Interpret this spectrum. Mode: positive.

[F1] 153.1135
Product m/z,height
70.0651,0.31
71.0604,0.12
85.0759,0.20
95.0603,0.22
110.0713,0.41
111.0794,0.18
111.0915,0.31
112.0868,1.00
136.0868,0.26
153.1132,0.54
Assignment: Ion formula C7H13N4+; adduct and structure open. Estimated probability 1.00. It comes off at 10.0 min.
Annotated peaks: 70.0651 C4H8N+ (loss of C3H5N3) | 71.0604 C3H7N2+ (loss of C4H6N2) | 85.0759 C4H9N2+ (loss of C3H4N2) | 95.0603 C5H7N2+ (loss of C2H6N2) | 110.0713 C5H8N3+ (loss of C2H5N) | 111.0915 C6H11N2+ (loss of CH2N2) | 112.0868 C5H10N3+ (loss of C2H3N) | 136.0868 C7H10N3+ (loss of NH3) | 153.1132 precursor

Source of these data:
Organism or sample type: Mus musculus
Instrument: Q Exactive
Study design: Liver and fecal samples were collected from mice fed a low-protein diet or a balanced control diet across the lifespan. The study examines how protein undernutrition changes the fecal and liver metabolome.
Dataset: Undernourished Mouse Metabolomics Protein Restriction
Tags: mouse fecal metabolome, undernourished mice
